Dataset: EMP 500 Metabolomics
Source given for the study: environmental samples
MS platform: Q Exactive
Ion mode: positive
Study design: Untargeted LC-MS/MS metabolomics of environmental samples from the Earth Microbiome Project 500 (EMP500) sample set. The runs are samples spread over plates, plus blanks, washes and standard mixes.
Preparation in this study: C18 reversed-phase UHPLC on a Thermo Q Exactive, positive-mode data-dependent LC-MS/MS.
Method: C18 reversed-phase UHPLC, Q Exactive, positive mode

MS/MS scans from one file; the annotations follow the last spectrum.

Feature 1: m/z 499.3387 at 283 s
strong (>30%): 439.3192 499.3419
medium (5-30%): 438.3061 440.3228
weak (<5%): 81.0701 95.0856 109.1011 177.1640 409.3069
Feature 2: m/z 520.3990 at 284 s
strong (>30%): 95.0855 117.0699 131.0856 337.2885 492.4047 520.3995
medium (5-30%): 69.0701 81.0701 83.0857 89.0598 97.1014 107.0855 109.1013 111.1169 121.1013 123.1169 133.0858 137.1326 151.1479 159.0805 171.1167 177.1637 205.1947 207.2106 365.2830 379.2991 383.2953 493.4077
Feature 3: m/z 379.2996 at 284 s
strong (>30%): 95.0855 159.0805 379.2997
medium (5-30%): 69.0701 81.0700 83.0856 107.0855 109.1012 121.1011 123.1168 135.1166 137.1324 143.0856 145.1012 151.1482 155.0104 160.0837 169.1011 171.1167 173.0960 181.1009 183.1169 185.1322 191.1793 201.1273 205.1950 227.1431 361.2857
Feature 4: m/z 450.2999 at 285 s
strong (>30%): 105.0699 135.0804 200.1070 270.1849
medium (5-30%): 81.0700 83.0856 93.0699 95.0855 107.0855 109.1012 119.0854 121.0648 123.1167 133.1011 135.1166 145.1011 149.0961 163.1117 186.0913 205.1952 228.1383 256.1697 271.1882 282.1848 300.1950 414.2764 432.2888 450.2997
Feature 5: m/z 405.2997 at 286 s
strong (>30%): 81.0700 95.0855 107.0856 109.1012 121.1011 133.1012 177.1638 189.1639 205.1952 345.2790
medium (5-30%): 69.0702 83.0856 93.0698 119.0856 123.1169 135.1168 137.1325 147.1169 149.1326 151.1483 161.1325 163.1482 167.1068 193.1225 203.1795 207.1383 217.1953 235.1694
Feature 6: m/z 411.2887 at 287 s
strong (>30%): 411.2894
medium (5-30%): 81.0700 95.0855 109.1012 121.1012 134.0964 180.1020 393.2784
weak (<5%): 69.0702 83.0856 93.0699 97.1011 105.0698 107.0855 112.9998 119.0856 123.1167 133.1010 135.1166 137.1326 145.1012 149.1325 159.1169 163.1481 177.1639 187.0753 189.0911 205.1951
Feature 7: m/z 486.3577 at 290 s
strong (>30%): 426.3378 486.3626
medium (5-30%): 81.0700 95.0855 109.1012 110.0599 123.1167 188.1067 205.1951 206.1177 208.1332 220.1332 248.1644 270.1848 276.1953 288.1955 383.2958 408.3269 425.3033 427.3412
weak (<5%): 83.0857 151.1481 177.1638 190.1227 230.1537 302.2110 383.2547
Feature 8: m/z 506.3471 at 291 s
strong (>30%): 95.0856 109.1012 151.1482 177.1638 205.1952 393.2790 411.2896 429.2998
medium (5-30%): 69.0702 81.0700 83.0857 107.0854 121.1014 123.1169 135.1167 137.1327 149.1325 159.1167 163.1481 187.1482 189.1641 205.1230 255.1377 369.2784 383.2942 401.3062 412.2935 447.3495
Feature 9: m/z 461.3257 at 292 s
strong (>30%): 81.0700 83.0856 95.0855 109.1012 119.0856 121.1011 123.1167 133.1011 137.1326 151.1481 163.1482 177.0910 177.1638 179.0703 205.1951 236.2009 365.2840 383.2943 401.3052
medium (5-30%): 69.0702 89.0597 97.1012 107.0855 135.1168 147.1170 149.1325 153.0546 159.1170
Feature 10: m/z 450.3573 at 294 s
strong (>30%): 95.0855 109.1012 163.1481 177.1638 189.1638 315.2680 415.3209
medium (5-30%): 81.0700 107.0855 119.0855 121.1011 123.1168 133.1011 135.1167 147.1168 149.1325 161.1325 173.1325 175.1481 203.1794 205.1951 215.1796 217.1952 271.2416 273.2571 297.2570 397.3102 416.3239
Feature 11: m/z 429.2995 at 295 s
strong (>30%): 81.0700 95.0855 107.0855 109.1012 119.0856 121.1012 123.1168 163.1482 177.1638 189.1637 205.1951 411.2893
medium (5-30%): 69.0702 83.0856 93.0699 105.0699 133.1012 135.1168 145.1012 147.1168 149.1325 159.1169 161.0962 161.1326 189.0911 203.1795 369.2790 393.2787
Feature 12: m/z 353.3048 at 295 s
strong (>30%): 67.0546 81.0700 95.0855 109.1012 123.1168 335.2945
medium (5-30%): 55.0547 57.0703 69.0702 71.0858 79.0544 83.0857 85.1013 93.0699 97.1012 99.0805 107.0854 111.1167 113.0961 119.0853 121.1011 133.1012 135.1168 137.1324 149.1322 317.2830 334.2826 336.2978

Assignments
1 (499.3387): Ion C29H48NaO5+, likely [M+Na]+ of C29H48O5; structure open.
Annotated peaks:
  m/z 499.3419 C29H48NaO5+ precursor
  m/z 439.3192 C27H44NaO3+ (loss of C2H4O2)
  m/z 409.3069 C26H42NaO2+ (loss of C3H6O3)
  m/z 177.1640 C13H21+
  m/z 109.1011 C8H13+
  m/z 95.0856 C7H11+
  m/z 81.0701 C6H9+
2 (520.3990): Ion formula C31H54NO5+; adduct and structure open.
Annotated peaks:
  m/z 520.3995 C31H54NO5+ precursor
  m/z 492.4047 C30H54NO4+ (loss of CO)
  m/z 207.2106 C15H27+
  m/z 205.1947 C15H25+
  m/z 177.1637 C13H21+
  m/z 171.1167 C13H15+
  m/z 159.0805 C11H11O+
  m/z 151.1479 C11H19+
  m/z 137.1326 C10H17+
  m/z 131.0856 C10H11+
  m/z 123.1169 C9H15+
  m/z 121.1013 C9H13+
  m/z 117.0699 C9H9+
  m/z 111.1169 C8H15+
  m/z 109.1013 C8H13+
  m/z 107.0855 C8H11+
  m/z 97.1014 C7H13+
  m/z 95.0855 C7H11+
  m/z 83.0857 C6H11+
  m/z 81.0701 C6H9+
  m/z 69.0701 C5H9+
3 (379.2996): Ion formula probably C27H39O+.
Annotated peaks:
  m/z 379.2997 C27H39O+ precursor
  m/z 227.1431 C16H19O+ (loss of C11H20)
  m/z 205.1950 C15H25+ (loss of C12H14O)
  m/z 201.1273 C14H17O+ (loss of C13H22)
  m/z 191.1793 C14H23+ (loss of C13H16O)
  m/z 185.1322 C14H17+ (loss of C13H22O)
  m/z 183.1169 C14H15+ (loss of C13H24O)
  m/z 181.1009 C14H13+ (loss of C13H26O)
  m/z 173.0960 C12H13O+
  m/z 171.1167 C13H15+
  m/z 169.1011 C13H13+
  m/z 159.0805 C11H11O+
  m/z 151.1482 C11H19+
  m/z 145.1012 C11H13+
  m/z 143.0856 C11H11+
  m/z 137.1324 C10H17+
  m/z 135.1166 C10H15+
  m/z 123.1168 C9H15+
  m/z 121.1011 C9H13+
  m/z 109.1012 C8H13+
  m/z 107.0855 C8H11+
  m/z 95.0855 C7H11+
  m/z 83.0856 C6H11+
  m/z 81.0700 C6H9+
  m/z 69.0701 C5H9+
4 (450.2999): The ion is best explained as C29H40NO3+.
Annotated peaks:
  m/z 450.2997 C29H40NO3+ precursor
  m/z 432.2888 C29H38NO2+ (loss of H2O)
  m/z 300.1950 C19H26NO2+ (loss of C10H14O)
  m/z 282.1848 C19H24NO+ (loss of C10H16O2)
  m/z 270.1849 C18H24NO+ (loss of C11H16O2)
  m/z 256.1697 C17H22NO+ (loss of C12H18O2)
  m/z 228.1383 C15H18NO+
  m/z 205.1952 C15H25+
  m/z 200.1070 C13H14NO+
  m/z 186.0913 C12H12NO+
  m/z 163.1117 C11H15O+
  m/z 149.0961 C10H13O+
  m/z 145.1011 C11H13+
  m/z 135.1166 C10H15+
  m/z 135.0804 C9H11O+
  m/z 133.1011 C10H13+
  m/z 123.1167 C9H15+
  m/z 121.0648 C8H9O+
  m/z 119.0854 C9H11+
  m/z 109.1012 C8H13+
  m/z 107.0855 C8H11+
  m/z 105.0699 C8H9+
  m/z 95.0855 C7H11+
  m/z 93.0699 C7H9+
  m/z 83.0856 C6H11+
  m/z 81.0700 C6H9+
5 (405.2997): Ion formula C25H41O4+; adduct and structure open.
Annotated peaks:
  m/z 345.2790 C23H37O2+ (loss of C2H4O2)
  m/z 235.1694 C15H23O2+ (loss of C10H18O2)
  m/z 217.1953 C16H25+ (loss of C9H16O4)
  m/z 207.1383 C13H19O2+ (loss of C12H22O2)
  m/z 205.1952 C15H25+
  m/z 203.1795 C15H23+
  m/z 193.1225 C12H17O2+
  m/z 189.1639 C14H21+
  m/z 177.1638 C13H21+
  m/z 167.1068 C10H15O2+
  m/z 163.1482 C12H19+
  m/z 161.1325 C12H17+
  m/z 151.1483 C11H19+
  m/z 149.1326 C11H17+
  m/z 147.1169 C11H15+
  m/z 137.1325 C10H17+
  m/z 135.1168 C10H15+
  m/z 133.1012 C10H13+
  m/z 123.1169 C9H15+
  m/z 121.1011 C9H13+
  m/z 119.0856 C9H11+
  m/z 109.1012 C8H13+
  m/z 107.0856 C8H11+
  m/z 95.0855 C7H11+
  m/z 93.0698 C7H9+
  m/z 83.0856 C6H11+
  m/z 81.0700 C6H9+
  m/z 69.0702 C5H9+
6 (411.2887): Ion formula C27H39O3+; adduct and structure open.
Annotated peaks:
  m/z 411.2894 C27H39O3+ precursor
  m/z 393.2784 C27H37O2+ (loss of H2O)
  m/z 205.1951 C15H25+
  m/z 189.0911 C12H13O2+
  m/z 187.0753 C12H11O2+
  m/z 177.1639 C13H21+
  m/z 163.1481 C12H19+
  m/z 159.1169 C12H15+
  m/z 149.1325 C11H17+
  m/z 145.1012 C11H13+
  m/z 137.1326 C10H17+
  m/z 135.1166 C10H15+
  m/z 133.1010 C10H13+
  m/z 123.1167 C9H15+
  m/z 121.1012 C9H13+
  m/z 119.0856 C9H11+
  m/z 109.1012 C8H13+
  m/z 107.0855 C8H11+
  m/z 105.0698 C8H9+
  m/z 97.1011 C7H13+
  m/z 95.0855 C7H11+
  m/z 93.0699 C7H9+
  m/z 83.0856 C6H11+
  m/z 81.0700 C6H9+
  m/z 69.0702 C5H9+
7 (486.3577): Ion C30H48NO4+, likely [M+H]+ of C30H47NO4; structure open.
Annotated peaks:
  m/z 486.3626 C30H48NO4+ precursor
  m/z 426.3378 C28H44NO2+ (loss of C2H4O2)
  m/z 425.3033 C28H41O3+ (loss of C2H7NO)
  m/z 408.3269 C28H42NO+ (loss of C2H6O3)
  m/z 383.2958 C26H39O2+ (loss of C4H9NO2)
  m/z 302.2110 C19H28NO2+ (loss of C11H20O2)
  m/z 288.1955 C18H26NO2+ (loss of C12H22O2)
  m/z 276.1953 C17H26NO2+
  m/z 270.1848 C18H24NO+
  m/z 248.1644 C15H22NO2+
  m/z 230.1537 C15H20NO+
  m/z 220.1332 C13H18NO2+
  m/z 208.1332 C12H18NO2+
  m/z 206.1177 C12H16NO2+
  m/z 205.1951 C15H25+
  m/z 190.1227 C12H16NO+
  m/z 188.1067 C12H14NO+
  m/z 177.1638 C13H21+
  m/z 151.1481 C11H19+
  m/z 123.1167 C9H15+
  m/z 110.0599 C6H8NO+
  m/z 109.1012 C8H13+
  m/z 95.0855 C7H11+
  m/z 83.0857 C6H11+
  m/z 81.0700 C6H9+
8 (506.3471): Ion formula C29H48NO6+; adduct and structure open.
Annotated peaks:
  m/z 429.2998 C27H41O4+ (loss of C2H7NO2)
  m/z 411.2896 C27H39O3+ (loss of C2H9NO3)
  m/z 401.3062 C26H41O3+ (loss of C3H7NO3)
  m/z 393.2790 C27H37O2+ (loss of C2H11NO4)
  m/z 383.2942 C26H39O2+ (loss of C3H9NO4)
  m/z 369.2784 C25H37O2+ (loss of C4H11NO4)
  m/z 255.1377 C17H19O2+
  m/z 205.1952 C15H25+
  m/z 205.1230 C13H17O2+
  m/z 189.1641 C14H21+
  m/z 187.1482 C14H19+
  m/z 177.1638 C13H21+
  m/z 163.1481 C12H19+
  m/z 159.1167 C12H15+
  m/z 151.1482 C11H19+
  m/z 149.1325 C11H17+
  m/z 137.1327 C10H17+
  m/z 135.1167 C10H15+
  m/z 123.1169 C9H15+
  m/z 121.1014 C9H13+
  m/z 109.1012 C8H13+
  m/z 107.0854 C8H11+
  m/z 95.0856 C7H11+
  m/z 83.0857 C6H11+
  m/z 81.0700 C6H9+
  m/z 69.0702 C5H9+
9 (461.3257): Ion formula C28H45O5+; adduct and structure open.
Annotated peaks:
  m/z 401.3052 C26H41O3+ (loss of C2H4O2)
  m/z 383.2943 C26H39O2+ (loss of C2H6O3)
  m/z 365.2840 C26H37O+ (loss of C2H8O4)
  m/z 205.1951 C15H25+
  m/z 179.0703 C10H11O3+
  m/z 177.1638 C13H21+
  m/z 177.0910 C11H13O2+
  m/z 163.1482 C12H19+
  m/z 159.1170 C12H15+
  m/z 153.0546 C8H9O3+
  m/z 151.1481 C11H19+
  m/z 149.1325 C11H17+
  m/z 147.1170 C11H15+
  m/z 137.1326 C10H17+
  m/z 135.1168 C10H15+
  m/z 133.1011 C10H13+
  m/z 123.1167 C9H15+
  m/z 121.1011 C9H13+
  m/z 119.0856 C9H11+
  m/z 109.1012 C8H13+
  m/z 107.0855 C8H11+
  m/z 97.1012 C7H13+
  m/z 95.0855 C7H11+
  m/z 83.0856 C6H11+
  m/z 81.0700 C6H9+
  m/z 69.0702 C5H9+
10 (450.3573): Ion C27H48NO4+, likely [M+NH4]+ of C27H44O4; structure open.
Annotated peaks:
  m/z 415.3209 C27H43O3+ (loss of H2O + NH3)
  m/z 397.3102 C27H41O2+ (loss of 2 H2O + NH3)
  m/z 315.2680 C22H35O+ (loss of C5H13NO3)
  m/z 273.2571 C20H33+ (loss of C7H15NO4)
  m/z 271.2416 C20H31+ (loss of C7H17NO4)
  m/z 217.1952 C16H25+
  m/z 215.1796 C16H23+
  m/z 205.1951 C15H25+
  m/z 203.1794 C15H23+
  m/z 189.1638 C14H21+
  m/z 177.1638 C13H21+
  m/z 175.1481 C13H19+
  m/z 173.1325 C13H17+
  m/z 163.1481 C12H19+
  m/z 161.1325 C12H17+
  m/z 149.1325 C11H17+
  m/z 147.1168 C11H15+
  m/z 135.1167 C10H15+
  m/z 133.1011 C10H13+
  m/z 123.1168 C9H15+
  m/z 121.1011 C9H13+
  m/z 119.0855 C9H11+
  m/z 109.1012 C8H13+
  m/z 107.0855 C8H11+
  m/z 95.0855 C7H11+
  m/z 81.0700 C6H9+
11 (429.2995): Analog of Bufalin (CC12CCC(O)CC1CCC1C2CCC2(C)C(c3ccc(=O)oc3)CCC12O); mass difference +42.0470, +C3H6. So [M+H]+ of C27H40O4. The formula is firmer than the structure. Possibly an in-source product of 8.
Annotated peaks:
  m/z 411.2893 C27H39O3+ (loss of H2O)
  m/z 393.2787 C27H37O2+ (loss of 2 H2O)
  m/z 203.1795 C15H23+
  m/z 189.1637 C14H21+
  m/z 189.0911 C12H13O2+
  m/z 177.1638 C13H21+
  m/z 163.1482 C12H19+
  m/z 161.1326 C12H17+
  m/z 161.0962 C11H13O+
  m/z 159.1169 C12H15+
  m/z 149.1325 C11H17+
  m/z 147.1168 C11H15+
  m/z 145.1012 C11H13+
  m/z 135.1168 C10H15+
  m/z 133.1012 C10H13+
  m/z 123.1168 C9H15+
  m/z 121.1012 C9H13+
  m/z 119.0856 C9H11+
  m/z 109.1012 C8H13+
  m/z 107.0855 C8H11+
  m/z 105.0699 C8H9+
  m/z 95.0855 C7H11+
  m/z 93.0699 C7H9+
  m/z 83.0856 C6H11+
  m/z 81.0700 C6H9+
12 (353.3048): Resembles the [M+H]+ spectrum of FA 18:1 (m/z 283.2632); the precursor differs by +C4H6O. That gives C22H40O3 ([M+H]+). The scaffold is a hypothesis.
Annotated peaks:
  m/z 335.2945 C22H39O2+ (loss of H2O)
  m/z 317.2830 C22H37O+ (loss of 2 H2O)
  m/z 149.1322 C11H17+
  m/z 137.1324 C10H17+
  m/z 135.1168 C10H15+
  m/z 133.1012 C10H13+
  m/z 123.1168 C9H15+
  m/z 121.1011 C9H13+
  m/z 119.0853 C9H11+
  m/z 113.0961 C7H13O+
  m/z 111.1167 C8H15+
  m/z 109.1012 C8H13+
  m/z 107.0854 C8H11+
  m/z 99.0805 C6H11O+
  m/z 97.1012 C7H13+
  m/z 95.0855 C7H11+
  m/z 93.0699 C7H9+
  m/z 85.1013 C6H13+
  m/z 83.0857 C6H11+
  m/z 81.0700 C6H9+
  m/z 79.0544 C6H7+
  m/z 71.0858 C5H11+
  m/z 69.0702 C5H9+
  m/z 67.0546 C5H7+
  m/z 57.0703 C4H9+
  m/z 55.0547 C4H7+
